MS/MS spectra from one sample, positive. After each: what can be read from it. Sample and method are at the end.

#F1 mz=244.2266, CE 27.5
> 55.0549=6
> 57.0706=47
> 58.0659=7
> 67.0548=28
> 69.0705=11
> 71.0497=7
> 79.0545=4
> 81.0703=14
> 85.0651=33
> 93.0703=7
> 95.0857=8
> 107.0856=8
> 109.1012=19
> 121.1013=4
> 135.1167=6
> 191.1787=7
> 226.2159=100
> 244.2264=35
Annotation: Ion formula C14H30NO2+; adduct and structure open. Estimated probability 1.00.
Peaks:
  m/z 55.0549 C4H7+
  m/z 57.0706 C4H9+
  m/z 67.0548 C5H7+
  m/z 69.0705 C5H9+
  m/z 71.0497 C4H7O+
  m/z 79.0545 C6H7+
  m/z 81.0703 C6H9+
  m/z 85.0651 C5H9O+
  m/z 93.0703 C7H9+
  m/z 95.0857 C7H11+
  m/z 107.0856 C8H11+
  m/z 109.1012 C8H13+
  m/z 121.1013 C9H13+
  m/z 191.1787 C14H23+
  m/z 226.2159 C14H28NO+
  m/z 244.2264 C14H30NO2+ (precursor)

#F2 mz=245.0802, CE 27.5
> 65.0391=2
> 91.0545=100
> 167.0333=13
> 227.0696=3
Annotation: Likely formula C14H12O4 ([M+H]+, ion C14H13O4+). Estimated probability 0.99.
Structure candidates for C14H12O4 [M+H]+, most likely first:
  2-hydroxy-4-phenylmethoxybenzoic acid, O=C(O)c1ccc(OCc2ccccc2)cc1O: 0.10
  none of these: 0.90
Peaks:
  m/z 91.0545 C7H7+
  m/z 167.0333 C8H7O4+

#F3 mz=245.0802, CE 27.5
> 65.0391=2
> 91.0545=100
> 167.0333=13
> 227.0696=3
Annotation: Likely formula C14H12O4 ([M+H]+, ion C14H13O4+). Class: Benzene and substituted derivatives. Estimated probability 0.99.
Structure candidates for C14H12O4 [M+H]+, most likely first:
  2-hydroxy-4-phenylmethoxybenzoic acid, O=C(O)c1ccc(OCc2ccccc2)cc1O: 0.10
  none of these: 0.90
Peaks:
  m/z 91.0545 C7H7+
  m/z 167.0333 C8H7O4+

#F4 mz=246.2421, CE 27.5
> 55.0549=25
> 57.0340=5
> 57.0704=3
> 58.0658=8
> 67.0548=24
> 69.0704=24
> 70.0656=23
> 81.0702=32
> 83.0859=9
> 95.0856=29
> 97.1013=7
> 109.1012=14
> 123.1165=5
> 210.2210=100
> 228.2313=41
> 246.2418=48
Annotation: Likely formula C14H31NO2 ([M+H]+, ion C14H32NO2+). Estimated probability 0.99.
Peaks:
  m/z 55.0549 C4H7+
  m/z 57.0340 C3H5O+
  m/z 58.0658 C3H8N+
  m/z 67.0548 C5H7+
  m/z 69.0704 C5H9+
  m/z 70.0656 C4H8N+
  m/z 81.0702 C6H9+
  m/z 83.0859 C6H11+
  m/z 95.0856 C7H11+
  m/z 97.1013 C7H13+
  m/z 109.1012 C8H13+
  m/z 123.1165 C9H15+
  m/z 210.2210 C14H28N+
  m/z 228.2313 C14H30NO+
  m/z 246.2418 C14H32NO2+ (precursor)

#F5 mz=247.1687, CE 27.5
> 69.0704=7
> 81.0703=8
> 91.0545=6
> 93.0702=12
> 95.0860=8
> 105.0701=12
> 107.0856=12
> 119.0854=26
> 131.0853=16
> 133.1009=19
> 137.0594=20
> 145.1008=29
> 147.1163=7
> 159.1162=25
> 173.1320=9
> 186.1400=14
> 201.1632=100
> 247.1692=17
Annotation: Likely formula C16H22O2 ([M+H]+, ion C16H23O2+). Estimated probability 0.76.
Peaks:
  m/z 69.0704 C5H9+
  m/z 81.0703 C6H9+
  m/z 91.0545 C7H7+
  m/z 93.0702 C7H9+
  m/z 95.0860 C7H11+
  m/z 105.0701 C8H9+
  m/z 107.0856 C8H11+
  m/z 119.0854 C9H11+
  m/z 131.0853 C10H11+
  m/z 133.1009 C10H13+
  m/z 137.0594 C8H9O2+
  m/z 145.1008 C11H13+
  m/z 147.1163 C11H15+
  m/z 159.1162 C12H15+
  m/z 173.1320 C13H17+
  m/z 186.1400 C14H18+•
  m/z 201.1632 C15H21+
  m/z 247.1692 C16H23O2+ (precursor)

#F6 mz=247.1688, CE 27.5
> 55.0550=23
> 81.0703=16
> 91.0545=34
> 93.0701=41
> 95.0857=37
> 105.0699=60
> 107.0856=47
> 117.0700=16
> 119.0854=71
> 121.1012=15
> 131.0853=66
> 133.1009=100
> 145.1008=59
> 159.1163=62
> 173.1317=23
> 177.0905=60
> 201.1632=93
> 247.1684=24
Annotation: Likely formula C16H22O2 ([M+H]+, ion C16H23O2+). Estimated probability 0.78.
Peaks:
  m/z 55.0550 C4H7+
  m/z 81.0703 C6H9+
  m/z 91.0545 C7H7+
  m/z 93.0701 C7H9+
  m/z 95.0857 C7H11+
  m/z 105.0699 C8H9+
  m/z 107.0856 C8H11+
  m/z 117.0700 C9H9+
  m/z 119.0854 C9H11+
  m/z 121.1012 C9H13+
  m/z 131.0853 C10H11+
  m/z 133.1009 C10H13+
  m/z 145.1008 C11H13+
  m/z 159.1163 C12H15+
  m/z 173.1317 C13H17+
  m/z 177.0905 C11H13O2+
  m/z 201.1632 C15H21+
  m/z 247.1684 C16H23O2+ (precursor)

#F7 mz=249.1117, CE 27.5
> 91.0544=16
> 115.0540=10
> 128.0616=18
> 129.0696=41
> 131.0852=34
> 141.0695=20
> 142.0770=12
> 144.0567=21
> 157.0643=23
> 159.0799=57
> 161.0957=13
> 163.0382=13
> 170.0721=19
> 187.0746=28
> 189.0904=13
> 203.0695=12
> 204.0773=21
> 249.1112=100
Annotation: Ion formula C14H17O4+; adduct and structure open. Estimated probability 1.00.
Peaks:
  m/z 91.0544 C7H7+
  m/z 115.0540 C9H7+
  m/z 128.0616 C10H8+•
  m/z 129.0696 C10H9+
  m/z 131.0852 C10H11+
  m/z 141.0695 C11H9+
  m/z 142.0770 C11H10+•
  m/z 144.0567 C10H8O+•
  m/z 157.0643 C11H9O+
  m/z 159.0799 C11H11O+
  m/z 161.0957 C11H13O+
  m/z 163.0382 C9H7O3+
  m/z 170.0721 C12H10O+•
  m/z 187.0746 C12H11O2+
  m/z 189.0904 C12H13O2+
  m/z 203.0695 C12H11O3+
  m/z 204.0773 C12H12O3+•
  m/z 249.1112 C14H17O4+ (precursor)

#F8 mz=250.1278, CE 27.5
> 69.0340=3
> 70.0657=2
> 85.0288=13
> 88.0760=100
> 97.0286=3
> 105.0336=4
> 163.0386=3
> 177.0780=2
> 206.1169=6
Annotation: Likely formula C10H19NO6 ([M+H]+, ion C10H20NO6+). Estimated probability 0.93.
Structure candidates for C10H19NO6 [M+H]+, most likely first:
  2-(hydroxymethyl)-6-morpholin-4-yloxane-3,4,5-triol, OCC1OC(N2CCOCC2)C(O)C(O)C1O: 0.09
  N-[3,4,5-trihydroxy-6-(hydroxymethyl)oxan-2-yl]butanamide, CCCC(=O)NC1OC(CO)C(O)C(O)C1O: 0.03
  none of these: 0.88
Peaks:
  m/z 85.0288 C4H5O2+
  m/z 88.0760 C4H10NO+

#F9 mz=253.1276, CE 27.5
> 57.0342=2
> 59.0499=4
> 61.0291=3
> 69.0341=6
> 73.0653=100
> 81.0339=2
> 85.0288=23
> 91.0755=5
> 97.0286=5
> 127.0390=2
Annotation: Likely formula C10H20O7 ([M+H]+, ion C10H21O7+). Estimated probability 0.98.
Peaks:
  m/z 69.0341 C4H5O+
  m/z 73.0653 C4H9O+
  m/z 85.0288 C4H5O2+
  m/z 91.0755 C4H11O2+
  m/z 97.0286 C5H5O2+

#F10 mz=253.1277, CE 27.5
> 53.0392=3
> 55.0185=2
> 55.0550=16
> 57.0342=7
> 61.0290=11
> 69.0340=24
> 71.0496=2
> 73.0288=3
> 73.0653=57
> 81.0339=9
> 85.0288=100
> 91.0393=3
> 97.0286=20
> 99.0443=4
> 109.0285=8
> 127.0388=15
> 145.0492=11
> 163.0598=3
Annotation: Likely formula C10H20O7 ([M+H]+, ion C10H21O7+). Estimated probability 0.99.
Peaks:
  m/z 55.0550 C4H7+
  m/z 57.0342 C3H5O+
  m/z 61.0290 C2H5O2+
  m/z 69.0340 C4H5O+
  m/z 73.0653 C4H9O+
  m/z 81.0339 C5H5O+
  m/z 85.0288 C4H5O2+
  m/z 97.0286 C5H5O2+
  m/z 109.0285 C6H5O2+
  m/z 127.0388 C6H7O3+

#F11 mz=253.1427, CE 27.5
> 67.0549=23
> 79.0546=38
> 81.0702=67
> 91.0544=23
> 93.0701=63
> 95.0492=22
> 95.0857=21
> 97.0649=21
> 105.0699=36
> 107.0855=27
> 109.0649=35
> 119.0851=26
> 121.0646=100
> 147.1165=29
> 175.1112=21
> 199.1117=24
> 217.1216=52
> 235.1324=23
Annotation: Ion formula C14H21O4+; adduct and structure open. Estimated probability 1.00.
Peaks:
  m/z 67.0549 C5H7+
  m/z 79.0546 C6H7+
  m/z 81.0702 C6H9+
  m/z 91.0544 C7H7+
  m/z 93.0701 C7H9+
  m/z 95.0492 C6H7O+
  m/z 95.0857 C7H11+
  m/z 97.0649 C6H9O+
  m/z 105.0699 C8H9+
  m/z 107.0855 C8H11+
  m/z 109.0649 C7H9O+
  m/z 119.0851 C9H11+
  m/z 121.0646 C8H9O+
  m/z 147.1165 C11H15+
  m/z 175.1112 C12H15O+
  m/z 199.1117 C14H15O+
  m/z 217.1216 C14H17O2+
  m/z 235.1324 C14H19O3+

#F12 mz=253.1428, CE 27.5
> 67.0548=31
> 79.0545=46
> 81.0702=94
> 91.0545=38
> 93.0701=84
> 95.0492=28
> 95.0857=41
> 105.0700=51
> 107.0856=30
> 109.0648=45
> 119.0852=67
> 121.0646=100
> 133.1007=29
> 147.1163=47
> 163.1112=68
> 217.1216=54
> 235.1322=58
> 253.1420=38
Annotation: Ion formula C14H21O4+; adduct and structure open. Estimated probability 1.00.
Peaks:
  m/z 67.0548 C5H7+
  m/z 79.0545 C6H7+
  m/z 81.0702 C6H9+
  m/z 91.0545 C7H7+
  m/z 93.0701 C7H9+
  m/z 95.0492 C6H7O+
  m/z 95.0857 C7H11+
  m/z 105.0700 C8H9+
  m/z 107.0856 C8H11+
  m/z 109.0648 C7H9O+
  m/z 119.0852 C9H11+
  m/z 121.0646 C8H9O+
  m/z 133.1007 C10H13+
  m/z 147.1163 C11H15+
  m/z 163.1112 C11H15O+
  m/z 217.1216 C14H17O2+
  m/z 235.1322 C14H19O3+
  m/z 253.1420 C14H21O4+ (precursor)

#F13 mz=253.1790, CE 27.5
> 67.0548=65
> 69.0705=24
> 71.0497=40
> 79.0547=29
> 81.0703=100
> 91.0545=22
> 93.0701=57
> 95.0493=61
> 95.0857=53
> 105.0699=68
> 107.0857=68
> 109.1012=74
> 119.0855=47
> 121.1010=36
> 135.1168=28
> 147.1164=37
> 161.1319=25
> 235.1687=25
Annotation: Ion formula C15H25O3+; adduct and structure open. Estimated probability 1.00.
Peaks:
  m/z 67.0548 C5H7+
  m/z 69.0705 C5H9+
  m/z 71.0497 C4H7O+
  m/z 79.0547 C6H7+
  m/z 81.0703 C6H9+
  m/z 91.0545 C7H7+
  m/z 93.0701 C7H9+
  m/z 95.0493 C6H7O+
  m/z 95.0857 C7H11+
  m/z 105.0699 C8H9+
  m/z 107.0857 C8H11+
  m/z 109.1012 C8H13+
  m/z 119.0855 C9H11+
  m/z 121.1010 C9H13+
  m/z 135.1168 C10H15+
  m/z 147.1164 C11H15+
  m/z 161.1319 C12H17+
  m/z 235.1687 C15H23O2+

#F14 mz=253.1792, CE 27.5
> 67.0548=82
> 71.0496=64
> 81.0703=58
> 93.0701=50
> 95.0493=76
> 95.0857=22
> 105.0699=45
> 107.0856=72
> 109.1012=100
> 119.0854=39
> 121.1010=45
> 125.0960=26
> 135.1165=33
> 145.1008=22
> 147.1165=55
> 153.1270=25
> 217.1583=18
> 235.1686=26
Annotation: Ion formula C15H25O3+; adduct and structure open. Estimated probability 1.00.
Peaks:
  m/z 67.0548 C5H7+
  m/z 71.0496 C4H7O+
  m/z 81.0703 C6H9+
  m/z 93.0701 C7H9+
  m/z 95.0493 C6H7O+
  m/z 95.0857 C7H11+
  m/z 105.0699 C8H9+
  m/z 107.0856 C8H11+
  m/z 109.1012 C8H13+
  m/z 119.0854 C9H11+
  m/z 121.1010 C9H13+
  m/z 125.0960 C8H13O+
  m/z 135.1165 C10H15+
  m/z 147.1165 C11H15+
  m/z 153.1270 C10H17O+
  m/z 217.1583 C15H21O+
  m/z 235.1686 C15H23O2+

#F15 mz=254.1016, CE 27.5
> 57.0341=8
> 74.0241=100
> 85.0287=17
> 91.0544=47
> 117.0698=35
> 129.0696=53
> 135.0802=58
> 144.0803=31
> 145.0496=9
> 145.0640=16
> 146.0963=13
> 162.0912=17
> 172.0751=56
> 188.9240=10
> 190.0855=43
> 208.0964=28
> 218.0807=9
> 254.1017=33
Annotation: Likely formula C12H15NO5 ([M+H]+, ion C12H16NO5+). Estimated probability 0.95.
Structure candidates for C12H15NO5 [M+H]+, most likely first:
  4-amino-2-benzyl-2-hydroxypentanedioic acid, NC(CC(O)(Cc1ccccc1)C(=O)O)C(=O)O: 0.30
  NC(C(=O)O)C(O)C(Cc1ccccc1)C(=O)O (in silico): 0.04
  3-amino-2-hydroxy-2-(2-phenylethyl)butanedioic acid, NC(C(=O)O)C(O)(CCc1ccccc1)C(=O)O: 0.04
  none of these: 0.62
Peaks:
  m/z 57.0341 C3H5O+
  m/z 74.0241 C2H4NO2+
  m/z 85.0287 C4H5O2+
  m/z 91.0544 C7H7+
  m/z 117.0698 C9H9+
  m/z 129.0696 C10H9+
  m/z 135.0802 C9H11O+
  m/z 144.0803 C10H10N+
  m/z 145.0496 C6H9O4+
  m/z 145.0640 C10H9O+
  m/z 146.0963 C10H12N+
  m/z 162.0912 C10H12NO+
  m/z 172.0751 C11H10NO+
  m/z 190.0855 C11H12NO2+
  m/z 208.0964 C11H14NO3+
  m/z 218.0807 C12H12NO3+
  m/z 254.1017 C12H16NO5+ (precursor)

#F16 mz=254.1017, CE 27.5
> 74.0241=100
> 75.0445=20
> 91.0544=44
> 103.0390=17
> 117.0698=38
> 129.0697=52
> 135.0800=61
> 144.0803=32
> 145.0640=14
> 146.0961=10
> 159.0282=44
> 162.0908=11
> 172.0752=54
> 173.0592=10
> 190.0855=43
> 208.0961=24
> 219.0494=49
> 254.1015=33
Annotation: Likely formula C12H15NO5 ([M+H]+, ion C12H16NO5+). Estimated probability 0.93.
Structure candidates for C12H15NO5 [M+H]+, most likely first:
  4-amino-2-benzyl-2-hydroxypentanedioic acid, NC(CC(O)(Cc1ccccc1)C(=O)O)C(=O)O: 0.30
  NC(C(=O)O)C(O)C(Cc1ccccc1)C(=O)O (in silico): 0.04
  3-amino-2-hydroxy-2-(2-phenylethyl)butanedioic acid, NC(C(=O)O)C(O)(CCc1ccccc1)C(=O)O: 0.04
  none of these: 0.62
Peaks:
  m/z 74.0241 C2H4NO2+
  m/z 75.0445 C3H7O2+
  m/z 91.0544 C7H7+
  m/z 103.0390 C4H7O3+
  m/z 117.0698 C9H9+
  m/z 129.0697 C10H9+
  m/z 135.0800 C9H11O+
  m/z 144.0803 C10H10N+
  m/z 145.0640 C10H9O+
  m/z 146.0961 C10H12N+
  m/z 159.0282 C6H7O5+
  m/z 162.0908 C10H12NO+
  m/z 172.0752 C11H10NO+
  m/z 173.0592 C11H9O2+
  m/z 190.0855 C11H12NO2+
  m/z 208.0961 C11H14NO3+
  m/z 254.1015 C12H16NO5+ (precursor)

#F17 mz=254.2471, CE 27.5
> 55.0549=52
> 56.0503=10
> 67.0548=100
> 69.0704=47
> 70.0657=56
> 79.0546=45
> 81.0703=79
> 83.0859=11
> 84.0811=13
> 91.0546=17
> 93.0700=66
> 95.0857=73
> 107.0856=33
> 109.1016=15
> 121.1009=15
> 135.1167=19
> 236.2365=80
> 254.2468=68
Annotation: Likely formula C16H31NO ([M+H]+, ion C16H32NO+). Estimated probability 0.97.
Peaks:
  m/z 55.0549 C4H7+
  m/z 56.0503 C3H6N+
  m/z 67.0548 C5H7+
  m/z 69.0704 C5H9+
  m/z 70.0657 C4H8N+
  m/z 79.0546 C6H7+
  m/z 81.0703 C6H9+
  m/z 83.0859 C6H11+
  m/z 84.0811 C5H10N+
  m/z 91.0546 C7H7+
  m/z 93.0700 C7H9+
  m/z 95.0857 C7H11+
  m/z 107.0856 C8H11+
  m/z 109.1016 C8H13+
  m/z 121.1009 C9H13+
  m/z 135.1167 C10H15+
  m/z 236.2365 C16H30N+
  m/z 254.2468 C16H32NO+ (precursor)

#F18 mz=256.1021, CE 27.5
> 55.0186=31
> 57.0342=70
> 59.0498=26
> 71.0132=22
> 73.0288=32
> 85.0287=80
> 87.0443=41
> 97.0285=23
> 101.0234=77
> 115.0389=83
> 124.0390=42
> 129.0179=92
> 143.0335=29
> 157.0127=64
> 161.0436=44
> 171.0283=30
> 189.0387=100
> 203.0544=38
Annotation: Ion formula C8H18NO8+; adduct and structure open. Estimated probability 0.96.
Peaks:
  m/z 55.0186 C3H3O+
  m/z 57.0342 C3H5O+
  m/z 59.0498 C3H7O+
  m/z 71.0132 C3H3O2+
  m/z 73.0288 C3H5O2+
  m/z 85.0287 C4H5O2+
  m/z 87.0443 C4H7O2+
  m/z 97.0285 C5H5O2+
  m/z 101.0234 C4H5O3+
  m/z 115.0389 C5H7O3+
  m/z 129.0179 C5H5O4+
  m/z 143.0335 C6H7O4+
  m/z 157.0127 C6H5O5+
  m/z 161.0436 C6H9O5+
  m/z 171.0283 C7H7O5+
  m/z 189.0387 C7H9O6+
  m/z 203.0544 C8H11O6+

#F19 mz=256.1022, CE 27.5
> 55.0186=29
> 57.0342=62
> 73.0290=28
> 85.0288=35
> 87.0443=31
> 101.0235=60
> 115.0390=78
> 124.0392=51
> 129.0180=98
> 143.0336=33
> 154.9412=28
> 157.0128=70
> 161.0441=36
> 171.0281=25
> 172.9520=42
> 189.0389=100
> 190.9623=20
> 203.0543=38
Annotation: Ion formula C8H18NO8+; adduct and structure open. Estimated probability 1.00.
Peaks:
  m/z 55.0186 C3H3O+
  m/z 57.0342 C3H5O+
  m/z 73.0290 C3H5O2+
  m/z 85.0288 C4H5O2+
  m/z 87.0443 C4H7O2+
  m/z 101.0235 C4H5O3+
  m/z 115.0390 C5H7O3+
  m/z 129.0180 C5H5O4+
  m/z 143.0336 C6H7O4+
  m/z 157.0128 C6H5O5+
  m/z 161.0441 C6H9O5+
  m/z 171.0281 C7H7O5+
  m/z 189.0389 C7H9O6+
  m/z 203.0543 C8H11O6+

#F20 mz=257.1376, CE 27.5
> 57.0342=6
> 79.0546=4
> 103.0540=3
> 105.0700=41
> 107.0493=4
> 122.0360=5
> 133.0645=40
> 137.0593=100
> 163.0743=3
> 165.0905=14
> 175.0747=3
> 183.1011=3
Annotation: Likely formula C13H20O5 ([M+H]+, ion C13H21O5+). Estimated probability 1.00.
Structure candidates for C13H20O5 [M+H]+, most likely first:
  2-[4-(3-Hydroxypropyl)-2-methoxyphenoxy]-1,3-propanediol, COc1cc(CCCO)ccc1OC(CO)CO: 0.50
  none of these: 0.50
Peaks:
  m/z 57.0342 C3H5O+
  m/z 79.0546 C6H7+
  m/z 105.0700 C8H9+
  m/z 133.0645 C9H9O+
  m/z 137.0593 C8H9O2+
  m/z 165.0905 C10H13O2+

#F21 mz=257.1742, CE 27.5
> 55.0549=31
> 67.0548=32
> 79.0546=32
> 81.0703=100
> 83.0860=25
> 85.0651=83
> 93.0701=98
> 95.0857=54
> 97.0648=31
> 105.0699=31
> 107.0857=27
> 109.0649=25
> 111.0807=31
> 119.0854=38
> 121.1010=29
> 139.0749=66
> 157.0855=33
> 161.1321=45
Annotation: Ion formula C14H25O4+; adduct and structure open. Estimated probability 1.00.
Peaks:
  m/z 55.0549 C4H7+
  m/z 67.0548 C5H7+
  m/z 79.0546 C6H7+
  m/z 81.0703 C6H9+
  m/z 83.0860 C6H11+
  m/z 85.0651 C5H9O+
  m/z 93.0701 C7H9+
  m/z 95.0857 C7H11+
  m/z 97.0648 C6H9O+
  m/z 105.0699 C8H9+
  m/z 107.0857 C8H11+
  m/z 109.0649 C7H9O+
  m/z 111.0807 C7H11O+
  m/z 119.0854 C9H11+
  m/z 121.1010 C9H13+
  m/z 139.0749 C8H11O2+
  m/z 157.0855 C8H13O3+
  m/z 161.1321 C12H17+

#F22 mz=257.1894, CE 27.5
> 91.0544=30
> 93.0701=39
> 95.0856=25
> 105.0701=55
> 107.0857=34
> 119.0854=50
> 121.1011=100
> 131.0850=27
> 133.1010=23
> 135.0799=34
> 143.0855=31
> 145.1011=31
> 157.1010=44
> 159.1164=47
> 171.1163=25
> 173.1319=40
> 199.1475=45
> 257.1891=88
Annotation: Ion formula C18H25O+; adduct and structure open. Estimated probability 1.00.
Peaks:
  m/z 91.0544 C7H7+
  m/z 93.0701 C7H9+
  m/z 95.0856 C7H11+
  m/z 105.0701 C8H9+
  m/z 107.0857 C8H11+
  m/z 119.0854 C9H11+
  m/z 121.1011 C9H13+
  m/z 131.0850 C10H11+
  m/z 133.1010 C10H13+
  m/z 135.0799 C9H11O+
  m/z 143.0855 C11H11+
  m/z 145.1011 C11H13+
  m/z 157.1010 C12H13+
  m/z 159.1164 C12H15+
  m/z 171.1163 C13H15+
  m/z 173.1319 C13H17+
  m/z 199.1475 C15H19+
  m/z 257.1891 C18H25O+ (precursor)

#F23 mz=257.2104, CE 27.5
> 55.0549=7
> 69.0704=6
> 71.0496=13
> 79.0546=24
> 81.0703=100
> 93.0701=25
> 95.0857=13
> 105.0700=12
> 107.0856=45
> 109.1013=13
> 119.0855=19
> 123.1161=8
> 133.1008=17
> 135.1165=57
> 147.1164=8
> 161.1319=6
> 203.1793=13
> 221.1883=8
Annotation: Ion formula C15H29O3+; adduct and structure open. Class: Prenol lipids. Estimated probability 1.00.
Peaks:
  m/z 55.0549 C4H7+
  m/z 69.0704 C5H9+
  m/z 71.0496 C4H7O+
  m/z 79.0546 C6H7+
  m/z 81.0703 C6H9+
  m/z 93.0701 C7H9+
  m/z 95.0857 C7H11+
  m/z 105.0700 C8H9+
  m/z 107.0856 C8H11+
  m/z 109.1013 C8H13+
  m/z 119.0855 C9H11+
  m/z 123.1161 C9H15+
  m/z 133.1008 C10H13+
  m/z 135.1165 C10H15+
  m/z 161.1319 C12H17+
  m/z 203.1793 C15H23+

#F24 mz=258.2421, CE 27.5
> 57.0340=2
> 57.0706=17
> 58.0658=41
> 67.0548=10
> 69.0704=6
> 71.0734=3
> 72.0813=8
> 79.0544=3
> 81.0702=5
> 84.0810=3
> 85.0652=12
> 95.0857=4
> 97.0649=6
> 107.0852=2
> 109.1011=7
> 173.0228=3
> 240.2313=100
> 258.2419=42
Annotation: Likely formula C15H31NO2 ([M+H]+, ion C15H32NO2+). Estimated probability 0.92.
Peaks:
  m/z 57.0706 C4H9+
  m/z 58.0658 C3H8N+
  m/z 67.0548 C5H7+
  m/z 69.0704 C5H9+
  m/z 72.0813 C4H10N+
  m/z 81.0702 C6H9+
  m/z 85.0652 C5H9O+
  m/z 97.0649 C6H9O+
  m/z 109.1011 C8H13+
  m/z 240.2313 C15H30NO+
  m/z 258.2419 C15H32NO2+ (precursor)

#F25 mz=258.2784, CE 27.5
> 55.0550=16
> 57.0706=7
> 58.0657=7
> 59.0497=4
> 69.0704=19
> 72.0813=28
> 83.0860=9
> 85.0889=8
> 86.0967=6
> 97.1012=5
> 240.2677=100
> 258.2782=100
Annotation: Likely formula C16H35NO ([M+H]+, ion C16H36NO+). Estimated probability 0.94.
Structure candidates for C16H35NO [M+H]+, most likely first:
  1-aminohexadecan-2-ol, CCCCCCCCCCCCCCC(O)CN: 0.22
  CCCCCCCCCCCCC(O)CCCN (in silico): 0.03
  none of these: 0.75
Peaks:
  m/z 55.0550 C4H7+
  m/z 57.0706 C4H9+
  m/z 58.0657 C3H8N+
  m/z 69.0704 C5H9+
  m/z 72.0813 C4H10N+
  m/z 83.0860 C6H11+
  m/z 86.0967 C5H12N+
  m/z 97.1012 C7H13+
  m/z 240.2677 C16H34N+
  m/z 258.2782 C16H36NO+ (precursor)

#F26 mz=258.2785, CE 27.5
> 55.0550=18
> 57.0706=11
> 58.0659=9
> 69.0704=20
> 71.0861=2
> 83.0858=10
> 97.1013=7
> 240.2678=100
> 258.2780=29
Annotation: Likely formula C16H35NO ([M+H]+, ion C16H36NO+). Estimated probability 0.98.
Structure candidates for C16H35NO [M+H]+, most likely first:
  1-aminohexadecan-2-ol, CCCCCCCCCCCCCCC(O)CN: 0.22
  CCCCCCCCCCCCC(O)CCCN (in silico): 0.03
  none of these: 0.75
Peaks:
  m/z 55.0550 C4H7+
  m/z 57.0706 C4H9+
  m/z 58.0659 C3H8N+
  m/z 69.0704 C5H9+
  m/z 83.0858 C6H11+
  m/z 97.1013 C7H13+
  m/z 240.2678 C16H34N+
  m/z 258.2780 C16H36NO+ (precursor)

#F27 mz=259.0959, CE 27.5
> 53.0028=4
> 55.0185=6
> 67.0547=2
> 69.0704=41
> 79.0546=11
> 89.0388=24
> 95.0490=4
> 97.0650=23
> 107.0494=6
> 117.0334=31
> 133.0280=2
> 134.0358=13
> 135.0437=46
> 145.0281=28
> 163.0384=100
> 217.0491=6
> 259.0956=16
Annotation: Ion formula C15H15O4+; adduct and structure open. Estimated probability 0.99.
Peaks:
  m/z 55.0185 C3H3O+
  m/z 69.0704 C5H9+
  m/z 79.0546 C6H7+
  m/z 89.0388 C7H5+
  m/z 95.0490 C6H7O+
  m/z 97.0650 C6H9O+
  m/z 107.0494 C7H7O+
  m/z 117.0334 C8H5O+
  m/z 134.0358 C8H6O2+•
  m/z 135.0437 C8H7O2+
  m/z 145.0281 C9H5O2+
  m/z 163.0384 C9H7O3+
  m/z 217.0491 C12H9O4+
  m/z 259.0956 C15H15O4+ (precursor)

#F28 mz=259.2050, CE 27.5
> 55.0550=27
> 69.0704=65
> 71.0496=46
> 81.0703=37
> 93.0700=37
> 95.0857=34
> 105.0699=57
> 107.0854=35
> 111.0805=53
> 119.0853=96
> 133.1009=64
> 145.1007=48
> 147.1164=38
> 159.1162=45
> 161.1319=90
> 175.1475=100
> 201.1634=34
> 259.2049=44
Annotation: Ion formula C18H27O+; adduct and structure open. Estimated probability 1.00.
Peaks:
  m/z 55.0550 C4H7+
  m/z 69.0704 C5H9+
  m/z 71.0496 C4H7O+
  m/z 81.0703 C6H9+
  m/z 93.0700 C7H9+
  m/z 95.0857 C7H11+
  m/z 105.0699 C8H9+
  m/z 107.0854 C8H11+
  m/z 111.0805 C7H11O+
  m/z 119.0853 C9H11+
  m/z 133.1009 C10H13+
  m/z 145.1007 C11H13+
  m/z 147.1164 C11H15+
  m/z 159.1162 C12H15+
  m/z 161.1319 C12H17+
  m/z 175.1475 C13H19+
  m/z 201.1634 C15H21+
  m/z 259.2049 C18H27O+ (precursor)

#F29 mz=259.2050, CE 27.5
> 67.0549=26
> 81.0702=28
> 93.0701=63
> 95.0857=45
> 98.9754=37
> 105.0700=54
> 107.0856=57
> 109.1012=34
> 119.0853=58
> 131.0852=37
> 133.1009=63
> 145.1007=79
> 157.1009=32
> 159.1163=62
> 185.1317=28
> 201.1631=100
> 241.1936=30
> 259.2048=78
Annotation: Ion formula C18H27O+; adduct and structure open. Estimated probability 1.00.
Peaks:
  m/z 67.0549 C5H7+
  m/z 81.0702 C6H9+
  m/z 93.0701 C7H9+
  m/z 95.0857 C7H11+
  m/z 105.0700 C8H9+
  m/z 107.0856 C8H11+
  m/z 109.1012 C8H13+
  m/z 119.0853 C9H11+
  m/z 131.0852 C10H11+
  m/z 133.1009 C10H13+
  m/z 145.1007 C11H13+
  m/z 157.1009 C12H13+
  m/z 159.1163 C12H15+
  m/z 185.1317 C14H17+
  m/z 201.1631 C15H21+
  m/z 259.2048 C18H27O+ (precursor)

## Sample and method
Study organism: Nerium oleander
MS platform: Q Exactive
Study: Reference metabolome of Nerium oleander, several tissues, redundant spectra removed
